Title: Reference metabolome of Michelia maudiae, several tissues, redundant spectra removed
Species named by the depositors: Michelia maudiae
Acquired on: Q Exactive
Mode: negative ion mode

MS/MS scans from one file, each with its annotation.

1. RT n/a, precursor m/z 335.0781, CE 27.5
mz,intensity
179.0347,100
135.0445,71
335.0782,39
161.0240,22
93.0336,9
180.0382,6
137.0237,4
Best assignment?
Neutral formula C16H16O8 ([M-H]-); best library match Dattelic acid, SMILES O=C(C=Cc1ccc(O)c(O)c1)OC1CC(C(=O)O)=CC(O)C1O. Stereochemistry is not determined.
Peaks:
  335.0782 = C16H15O8- precursor
  179.0347 = C9H7O4- caffeate
  161.0240 = C9H5O3- (loss of C7H10O5)
  137.0237 = C7H5O3- (loss of C9H10O5)
  135.0445 = C8H7O2-

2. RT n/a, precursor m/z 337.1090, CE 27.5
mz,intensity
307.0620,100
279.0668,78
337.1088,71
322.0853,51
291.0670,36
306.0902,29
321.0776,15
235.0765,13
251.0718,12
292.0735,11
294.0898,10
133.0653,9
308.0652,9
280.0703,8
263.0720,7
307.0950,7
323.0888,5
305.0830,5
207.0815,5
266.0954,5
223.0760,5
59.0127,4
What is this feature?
Ion C20H17O5-, likely [M-H]- of C20H18O5; structure open. Confidence 0.99.
Peaks:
  337.1088 = C20H17O5- precursor
  322.0853 = C19H14O5-•
  321.0776 = C19H13O5- (loss of CH4)
  307.0620 = C18H11O5- (loss of C2H6)
  306.0902 = C19H14O4-•
  305.0830 = C19H13O4- (loss of CH4O)
  292.0735 = C18H12O4-•
  291.0670 = C18H11O4- (loss of C2H6O)
  279.0668 = C17H11O4- (loss of C3H6O)
  263.0720 = C17H11O3- (loss of C3H6O2)
  251.0718 = C16H11O3- (loss of C4H6O2)
  235.0765 = C16H11O2- (loss of C4H6O3)
  223.0760 = C15H11O2- (loss of C5H6O3)
  207.0815 = C15H11O- (loss of C5H6O4)
  133.0653 = C9H9O-

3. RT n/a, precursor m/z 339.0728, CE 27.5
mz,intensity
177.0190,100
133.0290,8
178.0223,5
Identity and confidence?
[M-H]-, C15H16O9, c1c(O)c(OC2OC(CO)C(O)C(O)C2O)cc2ccc(=O)oc12, Esculin [level 2] Could also be Cichoriin (O=c1ccc2cc(O)c(OC3OC(CO)C(O)C(O)C3O)cc2o1).
Peaks:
  177.0190 = C9H5O4- (loss of C6H10O5)
  133.0290 = C8H5O2-

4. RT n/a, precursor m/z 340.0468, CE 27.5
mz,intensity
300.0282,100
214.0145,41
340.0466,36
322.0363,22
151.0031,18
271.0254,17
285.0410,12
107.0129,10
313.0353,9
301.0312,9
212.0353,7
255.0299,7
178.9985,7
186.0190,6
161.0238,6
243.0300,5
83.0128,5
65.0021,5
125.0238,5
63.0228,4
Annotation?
Ion C17H10NO7-, likely [M-H]- of C17H11NO7; structure open. Confidence 0.99.
Peaks:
  340.0466 = C17H10NO7- precursor
  313.0353 = C16H9O7- (loss of HCN)
  300.0282 = C15H8O7-•
  285.0410 = C15H9O6- (loss of C2HNO)
  243.0300 = C13H7O5- (loss of C4H3NO2)
  161.0238 = C9H5O3- (loss of C8H5NO4)

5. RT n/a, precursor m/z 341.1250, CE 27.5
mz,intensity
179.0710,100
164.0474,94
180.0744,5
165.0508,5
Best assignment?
Ion C16H21O8-, likely [M-H]- of C16H22O8; structure open. Confidence 0.99.
Ranked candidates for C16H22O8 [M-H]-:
  Sphalleroside A, C=CCc1cc(O)c(OC)c(OC2OC(CO)C(O)C(O)C2O)c1: 0.11
  C=CCc1cc(O)c(OC2OC(CO)C(O)C(O)C2O)c(OC)c1 (in silico): 0.06
  coniferin, COc1cc(C=CCO)ccc1OC1OC(CO)C(O)C(O)C1O: 0.06
  C=CCc1cc(OC)c(O)c(OC2OC(CO)C(O)C(O)C2O)c1 (in silico): 0.05
  not listed: 0.72
Peaks:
  179.0710 = C10H11O3- (loss of C6H10O5)
  164.0474 = C9H8O3-•

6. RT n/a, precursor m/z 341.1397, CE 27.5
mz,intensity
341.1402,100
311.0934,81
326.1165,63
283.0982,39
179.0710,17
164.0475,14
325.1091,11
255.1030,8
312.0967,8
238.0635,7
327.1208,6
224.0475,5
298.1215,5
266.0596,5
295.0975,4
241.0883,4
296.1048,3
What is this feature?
Ion C20H21O5-, likely [M-H]- of C20H22O5; structure open. Confidence 0.99.
Peaks:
  341.1402 = C20H21O5- precursor
  326.1165 = C19H18O5-•
  325.1091 = C19H17O5- (loss of CH4)
  311.0934 = C18H15O5- (loss of C2H6)
  295.0975 = C18H15O4- (loss of C2H6O)
  283.0982 = C17H15O4- (loss of C3H6O)
  255.1030 = C16H15O3- (loss of C4H6O2)
  241.0883 = C15H13O3- (loss of C5H8O2)
  179.0710 = C10H11O3- (loss of C10H10O2)
  164.0475 = C9H8O3-•

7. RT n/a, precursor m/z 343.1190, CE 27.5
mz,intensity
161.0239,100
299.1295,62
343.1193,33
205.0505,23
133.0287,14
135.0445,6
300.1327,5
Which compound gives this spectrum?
Ion C19H19O6-, likely [M-H]- of C19H20O6; structure open. Confidence 0.93.
Peaks:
  343.1193 = C19H19O6- precursor
  299.1295 = C18H19O4- (loss of CO2)
  205.0505 = C11H9O4- (loss of C8H10O2)
  161.0239 = C9H5O3- (loss of C10H14O3)
  135.0445 = C8H7O2-
  133.0287 = C8H5O2-

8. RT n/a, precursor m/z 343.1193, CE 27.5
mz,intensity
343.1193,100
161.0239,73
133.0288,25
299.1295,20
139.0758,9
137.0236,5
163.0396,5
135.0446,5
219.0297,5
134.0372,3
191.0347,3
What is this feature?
Ion C19H19O6-, likely [M-H]- of C19H20O6; structure open. Confidence 0.91.
Peaks:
  343.1193 = C19H19O6- precursor
  299.1295 = C18H19O4- (loss of CO2)
  219.0297 = C11H7O5- (loss of C8H12O)
  191.0347 = C10H7O4- (loss of C9H12O2)
  163.0396 = C9H7O3- (loss of C10H12O3)
  161.0239 = C9H5O3- (loss of C10H14O3)
  139.0758 = C8H11O2-
  137.0236 = C7H5O3-
  135.0446 = C8H7O2-
  133.0288 = C8H5O2-

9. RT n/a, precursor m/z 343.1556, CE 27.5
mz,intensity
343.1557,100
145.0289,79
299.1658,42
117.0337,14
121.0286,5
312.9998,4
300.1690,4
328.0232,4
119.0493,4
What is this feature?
Ion C20H23O5-, likely [M-H]- of C20H24O5; structure open. Likely class: Cinnamic acids and derivatives. Confidence 0.97.
Peaks:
  343.1557 = C20H23O5- precursor
  299.1658 = C19H23O3- (loss of CO2)
  145.0289 = C9H5O2- (loss of C11H18O3)

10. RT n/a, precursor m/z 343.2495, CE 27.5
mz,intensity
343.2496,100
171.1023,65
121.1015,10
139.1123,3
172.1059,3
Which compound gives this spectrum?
Ion C19H35O5-, likely [M-H]- of C19H36O5; structure open. Likely class: Fatty Acyls. Confidence 0.98.
Ranked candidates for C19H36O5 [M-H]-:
  9,13-dihydroxy-10-methoxyoctadec-11-enoic acid, CCCCCC(O)C=CC(OC)C(O)CCCCCCCC(=O)O: 0.30
  9,12-dihydroxy-13-methoxyoctadec-10-enoic acid, CCCCCC(OC)C(O)C=CC(O)CCCCCCCC(=O)O: 0.06
  9,13-dihydroxy-12-methoxyoctadec-10-enoic acid, CCCCCC(O)C(C=CC(O)CCCCCCCC(=O)O)OC: 0.05
  not listed: 0.59
Peaks:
  343.2496 = C19H35O5- precursor
  171.1023 = C9H15O3- (loss of C10H20O2)
  139.1123 = C9H15O-
  121.1015 = C9H13-

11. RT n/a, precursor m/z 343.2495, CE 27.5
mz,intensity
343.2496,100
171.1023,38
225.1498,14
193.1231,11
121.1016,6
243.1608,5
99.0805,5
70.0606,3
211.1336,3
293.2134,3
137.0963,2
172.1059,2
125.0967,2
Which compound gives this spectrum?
Ion C19H35O5-, likely [M-H]- of C19H36O5; structure open. Confidence 0.98.
Ranked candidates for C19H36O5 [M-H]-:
  9,13-dihydroxy-12-methoxyoctadec-10-enoic acid, CCCCCC(O)C(C=CC(O)CCCCCCCC(=O)O)OC: 0.30
  9,13-dihydroxy-10-methoxyoctadec-11-enoic acid, CCCCCC(O)C=CC(OC)C(O)CCCCCCCC(=O)O: 0.05
  12,13-dihydroxy-11-methoxy-9-octadecenoic acid, CCCCCC(O)C(O)C(C=CCCCCCCCC(=O)O)OC: 0.04
  not listed: 0.61
Peaks:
  343.2496 = C19H35O5- precursor
  293.2134 = C18H29O3- (loss of CH6O2)
  243.1608 = C13H23O4- (loss of C6H12O)
  225.1498 = C13H21O3- (loss of C6H14O2)
  211.1336 = C12H19O3- (loss of C7H16O2)
  171.1023 = C9H15O3- (loss of C10H20O2)
  125.0967 = C8H13O-
  121.1016 = C9H13-

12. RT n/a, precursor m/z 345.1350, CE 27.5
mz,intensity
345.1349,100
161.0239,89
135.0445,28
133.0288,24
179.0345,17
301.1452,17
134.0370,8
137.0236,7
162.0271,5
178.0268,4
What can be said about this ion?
Ion C19H21O6-, likely [M-H]- of C19H22O6; structure open. Confidence 0.96.
Ranked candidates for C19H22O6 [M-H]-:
  CC1CCC2C(COC(=O)C=Cc3ccc(O)c(O)c3)=COC(O)C12: 0.18
  not listed: 0.82
Peaks:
  345.1349 = C19H21O6- precursor
  301.1452 = C18H21O4- (loss of CO2)
  179.0345 = C9H7O4- (loss of C10H14O2)
  161.0239 = C9H5O3- (loss of C10H16O3)
  137.0236 = C7H5O3-
  135.0445 = C8H7O2-
  133.0288 = C8H5O2-

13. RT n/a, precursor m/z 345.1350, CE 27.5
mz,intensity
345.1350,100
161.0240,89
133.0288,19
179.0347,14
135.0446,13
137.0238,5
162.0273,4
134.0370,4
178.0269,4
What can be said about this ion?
Ion C19H21O6-, likely [M-H]- of C19H22O6; structure open. Confidence 0.96.
Ranked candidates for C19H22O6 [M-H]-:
  CC1CCC2C(COC(=O)C=Cc3ccc(O)c(O)c3)=COC(O)C12: 0.18
  not listed: 0.82
Peaks:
  345.1350 = C19H21O6- precursor
  179.0347 = C9H7O4- (loss of C10H14O2)
  161.0240 = C9H5O3- (loss of C10H16O3)
  137.0238 = C7H5O3-
  135.0446 = C8H7O2-
  133.0288 = C8H5O2-

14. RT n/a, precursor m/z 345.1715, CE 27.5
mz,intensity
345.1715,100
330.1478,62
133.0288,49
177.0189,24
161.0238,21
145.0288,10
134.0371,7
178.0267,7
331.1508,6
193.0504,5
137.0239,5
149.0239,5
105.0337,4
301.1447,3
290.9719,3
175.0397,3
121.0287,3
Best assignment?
Ion C20H25O5-, likely [M-H]- of C20H26O5; structure open. Confidence 0.97.
Peaks:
  345.1715 = C20H25O5- precursor
  330.1478 = C19H22O5-•
  301.1447 = C18H21O4- (loss of C2H4O)
  193.0504 = C10H9O4- (loss of C10H16O)
  178.0267 = C9H6O4-•
  177.0189 = C9H5O4- (loss of C11H20O)
  175.0397 = C10H7O3- (loss of C10H18O2)
  161.0238 = C9H5O3- (loss of C11H20O2)
  149.0239 = C8H5O3- (loss of C12H20O2)
  145.0288 = C9H5O2-
  137.0239 = C7H5O3-
  134.0371 = C8H6O2-•
  133.0288 = C8H5O2-
  121.0287 = C7H5O2-

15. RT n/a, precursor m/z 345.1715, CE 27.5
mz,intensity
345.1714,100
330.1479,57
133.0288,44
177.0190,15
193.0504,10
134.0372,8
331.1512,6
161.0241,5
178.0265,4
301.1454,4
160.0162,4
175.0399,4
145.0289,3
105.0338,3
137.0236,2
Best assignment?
Ion C20H25O5-, likely [M-H]- of C20H26O5; structure open. Confidence 0.98.
Peaks:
  345.1714 = C20H25O5- precursor
  330.1479 = C19H22O5-•
  301.1454 = C18H21O4- (loss of C2H4O)
  193.0504 = C10H9O4- (loss of C10H16O)
  177.0190 = C9H5O4- (loss of C11H20O)
  175.0399 = C10H7O3- (loss of C10H18O2)
  161.0241 = C9H5O3- (loss of C11H20O2)
  145.0289 = C9H5O2-
  134.0372 = C8H6O2-•
  133.0288 = C8H5O2-
  105.0338 = C7H5O-

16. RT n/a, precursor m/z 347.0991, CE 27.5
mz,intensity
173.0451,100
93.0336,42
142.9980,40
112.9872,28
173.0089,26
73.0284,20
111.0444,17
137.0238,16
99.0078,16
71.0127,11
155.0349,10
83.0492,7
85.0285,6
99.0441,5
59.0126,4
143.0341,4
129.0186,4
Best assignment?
The ion is C14H19O10-. Confidence 1.00.
Peaks:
  173.0451 = C7H9O5- (loss of C7H10O5)
  173.0089 = C6H5O6- (loss of C8H14O4)
  155.0349 = C7H7O4- (loss of C7H12O6)
  142.9980 = C5H3O5-
  137.0238 = C7H5O3-
  129.0186 = C5H5O4-
  111.0444 = C6H7O2-

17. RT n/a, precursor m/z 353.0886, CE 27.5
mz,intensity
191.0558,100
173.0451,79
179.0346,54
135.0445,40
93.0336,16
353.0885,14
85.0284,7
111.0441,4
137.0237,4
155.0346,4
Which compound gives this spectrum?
Level 2: Cryptochlorogenic acid | C16H18O9 | [M-H]- | OC1(C(=O)O)CC(O)C(OC(=O)C=Cc2ccc(O)c(O)c2)C(O)C1.
Peaks:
  353.0885 = C16H17O9- precursor
  191.0558 = C7H11O6- quinate
  179.0346 = C9H7O4- caffeate
  173.0451 = C7H9O5- (loss of C9H8O4)
  155.0346 = C7H7O4- (loss of C9H10O5)
  137.0237 = C7H5O3-
  135.0445 = C8H7O2-

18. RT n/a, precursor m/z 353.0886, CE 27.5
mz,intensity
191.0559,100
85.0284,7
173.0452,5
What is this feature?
Putatively Chlorogenic Acid (C16H18O9, [M-H]-): O=C(C=Cc1ccc(O)c(O)c1)OC1CC(O)(C(=O)O)CC(O)C1O Alternative with the same formula: 1-Caffeoylquinic acid (O=C(C=Cc1ccc(O)c(O)c1)OC1(C(=O)O)CC(O)C(O)C(O)C1).
Peaks:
  191.0559 = C7H11O6- (loss of C9H6O3)
